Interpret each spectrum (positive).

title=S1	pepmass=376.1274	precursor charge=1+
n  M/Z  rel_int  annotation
1  84.959  0.062
2  113.962  0.070
3  119.050  0.096  C8H7O+
4  140.048  0.075  C10H6N+
5  145.069  0.058
6  163.115  0.086
7  167.061  0.784  C11H7N2+
8  168.062  0.171
9  185.070  0.973  C11H9N2O+
10  186.073  0.293
11  194.071  0.102  C12H8N3+
12  195.053  0.265
13  213.065  0.315  C12H9N2O2+
14  214.066  0.116
15  223.076  0.071  C15H11O2+
16  224.084  0.104  C13H10N3O+
17  229.155  0.072
18  237.070  0.057
19  244.919  0.064
20  249.090  0.066
21  294.186  0.068
22  295.097  0.082  C18H15O4+ (C3H3N3 lost)
23  304.964  0.055
24  312.109  0.151
25  313.109  0.076
26  330.122  1.000  C20H16N3O2+ (CH2O2 lost)
27  331.128  0.108
28  376.124  0.124
END
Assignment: C21H18N3O4+; most likely C21H17N3O4 as [M+H]+. No structure assigned. Retention 5.2 min.
Ranked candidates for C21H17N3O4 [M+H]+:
- O=C(NC(Cc1ccc(O)cc1)C(=O)O)c1cc2c(cn1)[nH]c1ccccc12, p=0.17
- O=C(NC(Cc1ccc(O)cc1)C(=O)O)c1nccc2c1[nH]c1ccccc12 (in silico), p=0.16
- something else, p=0.67

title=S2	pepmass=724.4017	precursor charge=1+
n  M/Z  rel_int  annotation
1  155.082  0.271  C7H11N2O2+
2  183.149  0.252  C10H19N2O+
3  211.144  0.158  C11H19N2O2+
4  217.133  0.175  C13H17N2O+
5  229.154  0.075  C11H21N2O3+
6  230.113  0.041
7  240.170  0.088  C12H22N3O2+
8  245.128  0.195  C14H17N2O2+
9  246.133  0.044
10  252.134  0.210  C12H18N3O3+
11  268.165  0.123  C13H22N3O3+
12  326.206  0.083
13  337.223  0.792
14  338.226  0.109
15  365.217  1.000
16  366.220  0.157
17  383.228  0.072
18  399.203  0.086
19  480.281  0.969
20  481.283  0.282
21  482.288  0.043
22  484.293  0.047
23  512.285  0.050
24  581.341  0.055
25  609.337  0.214
26  610.342  0.078
27  627.347  0.099
28  724.402  0.537  C37H54N7O8+ precursor
END
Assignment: C37H54N7O8+; most likely C37H53N7O8 as [M+H]+. No structure assigned. Likely class: Polypeptides. Retention 3.7 min.
Ranked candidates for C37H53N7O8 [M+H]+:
- CCC(C)C(NC(=O)C1CCCN1C(=O)CNC(=O)C1CCCN1C(=O)C(Cc1ccccc1)NC(=O)C1CCCN1)C(=O)N1CCCC1C(=O)O (in silico), p=0.15
- CC(C)CC(NC(=O)C1CCCN1C(=O)CNC(=O)C1CCCN1C(=O)C(Cc1ccccc1)NC(=O)C1CCCN1)C(=O)N1CCCC1C(=O)O (in silico), p=0.03
- something else, p=0.82

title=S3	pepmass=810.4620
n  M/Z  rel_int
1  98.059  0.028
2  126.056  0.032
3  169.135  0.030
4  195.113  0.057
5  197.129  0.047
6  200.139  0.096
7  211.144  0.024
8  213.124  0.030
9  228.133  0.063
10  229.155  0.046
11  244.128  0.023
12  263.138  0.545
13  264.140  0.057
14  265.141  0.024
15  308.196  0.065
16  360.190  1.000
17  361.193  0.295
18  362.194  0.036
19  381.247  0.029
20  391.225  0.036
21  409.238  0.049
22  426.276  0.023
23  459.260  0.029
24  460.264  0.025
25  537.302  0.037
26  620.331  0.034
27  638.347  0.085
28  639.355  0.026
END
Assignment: Not annotated. Retention 4.3 min.

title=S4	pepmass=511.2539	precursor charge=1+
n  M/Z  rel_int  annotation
1  116.071  0.026
2  129.101  0.028
3  130.064  0.167  C9H8N+
4  131.067  0.043
5  169.130  0.023
6  211.142  0.024
7  213.121  0.021
8  217.137  0.023
9  227.118  1.000  C14H15N2O+
10  228.119  0.153
11  229.124  0.022
12  229.152  0.138
13  230.158  0.026
14  255.112  0.797  C15H15N2O2+
15  256.114  0.167
16  283.107  0.184
17  284.111  0.037
18  445.232  0.021
19  509.220  0.025
END
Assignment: C27H35N4O6+; most likely C27H34N4O6 as [M+H]+. No structure assigned. Retention 4.4 min.

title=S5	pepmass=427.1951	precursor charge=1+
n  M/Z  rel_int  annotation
1  84.958  0.047
2  119.094  0.045
3  120.080  0.085  C8H10N+
4  140.070  0.054  C7H10NO2+
5  159.003  0.068  C4H3N2O5+
6  167.060  0.156  C11H7N2+
7  185.069  0.214  C11H9N2O+
8  194.070  0.049  C12H8N3+
9  195.060  0.108
10  209.012  0.045
11  212.084  0.248
12  212.113  0.047
13  213.065  0.199  C12H9N2O2+
14  224.085  0.071
15  252.077  0.069  C14H10N3O2+
16  262.133  0.068  C17H16N3+
17  267.156  0.045  C15H23O4+
18  268.100  0.050
19  278.138  0.060  C15H20NO4+
20  280.025  0.056
21  280.143  1.000  C17H18N3O+
22  281.147  0.339
23  308.140  0.049  C18H18N3O2+
24  310.165  0.046  C16H24NO5+
25  361.136  0.046
26  368.904  0.047
27  385.206  0.065
28  417.706  0.047
END
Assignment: C22H27N4O5+; most likely C22H26N4O5 as [M+H]+. No structure assigned. Likely class: Carboxylic acids and derivatives. Retention 5.4 min.
Ranked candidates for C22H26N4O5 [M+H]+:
- CC(C)CC(NC(=O)c1cc2c(cn1)[nH]c1ccccc12)C(=O)NC(C(=O)O)C(C)O, p=0.30
- CCC(C)C(NC(=O)c1cc2c(cn1)[nH]c1ccccc12)C(=O)NC(C(=O)O)C(C)O, p=0.29
- something else, p=0.41

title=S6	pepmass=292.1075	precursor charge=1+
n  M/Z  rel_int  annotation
1  104.049  0.100  C7H6N+
2  118.066  0.145  C8H8N+
3  120.043  0.214  C7H6NO+
4  128.050  0.146  C9H6N+
5  132.044  0.717  C8H6NO+
6  132.079  0.075
7  133.049  0.101
8  144.044  0.300  C9H6NO+
9  146.060  0.343  C9H8NO+
10  147.057  0.192  C8H7N2O+
11  160.063  1.000
12  161.070  0.634  C9H9N2O+
13  162.057  0.236  C9H8NO2+
14  171.056  0.132  C10H7N2O+
15  174.054  0.078  C10H8NO2+
16  190.051  0.104
17  199.050  0.074  C11H7N2O2+ (C6H7N lost)
18  231.091  0.062  C16H11N2+ (CH3NO2 lost)
19  233.069  0.235  C15H9N2O+ (C2H5NO lost)
20  234.076  0.096
21  247.086  0.742  C16H11N2O+ (CH3NO lost)
22  248.089  0.247
23  251.079  0.101  C15H11N2O2+ (C2H3N lost)
24  257.091  0.075
25  264.113  0.442  C16H14N3O+ (CO lost)
26  274.097  0.899  C17H12N3O+ (H2O lost)
27  275.097  0.166
28  292.106  0.460  C17H14N3O2+ precursor
END
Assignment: C17H14N3O2+; most likely C17H13N3O2 as [M+H]+. No structure assigned. Retention 4.1 min.

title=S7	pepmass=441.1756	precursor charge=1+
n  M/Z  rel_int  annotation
1  110.071  0.032
2  129.102  0.049  C6H13N2O+
3  150.137  0.022
4  167.060  0.118  C11H7N2+
5  168.059  0.035
6  181.078  0.049  C12H9N2+
7  185.070  0.122  C11H9N2O+
8  186.073  0.038
9  195.057  0.098  C12H7N2O+
10  196.060  0.057  C9H10NO4+
11  202.110  0.031
12  212.082  0.025
13  213.065  0.139  C12H9N2O2+
14  214.071  0.025
15  248.119  0.131  C16H14N3+
16  249.121  0.030
17  251.155  0.021
18  266.128  1.000  C16H16N3O+
19  266.177  0.038
20  267.130  0.259
21  268.131  0.039
22  280.146  0.091  C17H18N3O+
23  285.114  0.030
24  294.124  0.038
25  295.125  0.022
26  296.101  0.051  C16H14N3O3+
27  296.943  0.021
28  309.158  0.022
END
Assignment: C22H25N4O6+; most likely C22H24N4O6 as [M+H]+. No structure assigned. Likely class: Carboxylic acids and derivatives. Retention 5.0 min.
Ranked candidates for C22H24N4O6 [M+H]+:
- CC(C)C(NC(=O)c1cc2c(cn1)[nH]c1ccccc12)C(=O)NC(CCC(=O)O)C(=O)O (in silico), p=0.22
- something else, p=0.78

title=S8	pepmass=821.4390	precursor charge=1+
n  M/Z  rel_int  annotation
1  127.086  0.042  C6H11N2O+
2  155.081  0.153  C7H11N2O2+
3  169.134  0.596  C9H17N2O+
4  170.136  0.083
5  197.128  0.127
6  215.139  1.000  C10H19N2O3+
7  216.141  0.105
8  272.160  0.386
9  273.162  0.050
10  310.211  0.078
11  338.134  0.394
12  339.137  0.073
13  339.239  0.044
14  367.233  0.096
15  385.244  0.305
16  386.247  0.068
17  409.207  0.437
18  410.210  0.098
19  437.202  0.794
20  438.205  0.151
21  439.208  0.035
22  522.291  0.071
23  550.286  0.384
24  551.289  0.138
25  581.364  0.183
26  582.367  0.071
27  607.307  0.257
28  608.311  0.099
END
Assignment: C38H61N8O12+; most likely C38H60N8O12 as [M+H]+. No structure assigned. Likely class: Polypeptides. Retention 3.7 min.
Ranked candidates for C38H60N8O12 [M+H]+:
- CC(C)CC(NC(=O)C(NC(=O)C1CCCN1C(=O)C(CCC(=O)O)NC(=O)C1CCC(=O)N1)C(C)C)C(=O)NCC(=O)N1CCCC1C(=O)NC(C(=O)O)C(C)C (in silico), p=0.20
- something else, p=0.80

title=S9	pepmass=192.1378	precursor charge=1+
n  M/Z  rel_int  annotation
1  91.054  0.619  C7H7+
2  92.056  0.141
3  107.050  0.442  C7H7O+ (C5H11N lost)
4  109.064  0.106  C7H9O+ (C5H9N lost)
5  118.064  0.096  C8H8N+ (C4H10O lost)
6  119.050  1.000  C8H7O+ (C4H11N lost)
7  120.050  0.096
8  122.945  0.128
9  127.004  0.082
10  129.074  0.077
11  133.922  0.141
12  135.048  0.178
13  135.084  0.144
14  137.087  0.079
15  139.014  0.091
16  146.102  0.109
17  146.988  0.079
18  148.086  0.098
19  149.092  0.082
20  150.072  0.075
21  153.018  0.085
22  156.032  0.091
23  156.079  0.130
24  163.001  0.091
25  163.052  0.123
26  179.126  0.074
27  183.036  0.074
28  187.985  0.085
END
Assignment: Composition C12H18NO+; not identified further. Retention 5.3 min.

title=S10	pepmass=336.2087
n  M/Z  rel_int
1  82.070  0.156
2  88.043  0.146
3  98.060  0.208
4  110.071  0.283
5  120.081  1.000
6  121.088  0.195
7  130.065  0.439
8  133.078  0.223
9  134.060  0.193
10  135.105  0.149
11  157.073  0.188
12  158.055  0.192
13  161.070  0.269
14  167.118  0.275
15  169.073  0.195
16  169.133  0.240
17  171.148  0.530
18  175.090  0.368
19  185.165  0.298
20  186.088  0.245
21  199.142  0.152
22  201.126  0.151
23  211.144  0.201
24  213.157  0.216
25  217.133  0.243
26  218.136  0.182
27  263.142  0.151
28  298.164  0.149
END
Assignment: Unknown. Retention 4.1 min.

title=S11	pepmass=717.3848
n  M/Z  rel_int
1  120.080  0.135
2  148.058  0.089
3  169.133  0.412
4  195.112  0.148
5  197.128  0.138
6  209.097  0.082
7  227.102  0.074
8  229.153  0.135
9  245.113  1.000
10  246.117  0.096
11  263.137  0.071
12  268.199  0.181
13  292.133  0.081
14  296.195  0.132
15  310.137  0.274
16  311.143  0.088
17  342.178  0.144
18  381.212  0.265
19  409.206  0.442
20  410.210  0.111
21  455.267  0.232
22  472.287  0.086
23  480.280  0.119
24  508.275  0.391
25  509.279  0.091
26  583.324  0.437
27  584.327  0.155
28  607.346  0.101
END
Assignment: No annotation. Retention 4.4 min.

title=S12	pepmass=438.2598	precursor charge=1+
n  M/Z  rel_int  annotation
1  79.065  0.173
2  81.071  0.225  C6H9+
3  95.083  0.236
4  109.101  0.137  C8H13+
5  111.119  0.125
6  121.107  0.142
7  130.087  0.113  C6H12NO2+
8  135.116  0.113  C10H15+
9  139.113  0.118  C9H15O+
10  149.138  0.114
11  155.008  0.111
12  158.953  0.121
13  174.130  0.128
14  197.114  0.140
15  205.193  0.133  C15H25+
16  245.131  0.178  C12H22O3P+
17  268.262  0.165  C17H34NO+
18  270.118  0.121
19  271.125  0.128
20  286.144  0.173  C10H25NO6P+
21  297.241  1.000  C18H33O3+
22  298.242  0.258
23  299.253  0.140
24  352.233  0.125
25  355.201  0.130  C19H32O4P+ (CH9NO3 lost)
26  365.145  0.149
27  371.684  0.116
28  376.714  0.114
END
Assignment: [M+H]+ of LPE 15:1, C20H40NO7P (rule-based lipid annotation). Retention 5.8 min.

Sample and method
Source given for the study: environmental samples
Mass spectrometer: maXis
Preparation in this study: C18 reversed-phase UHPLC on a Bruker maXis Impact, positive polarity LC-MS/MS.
Setting: cave
Material: bacterial isolate
Title: Cave Bacteria Metabolic Profiling
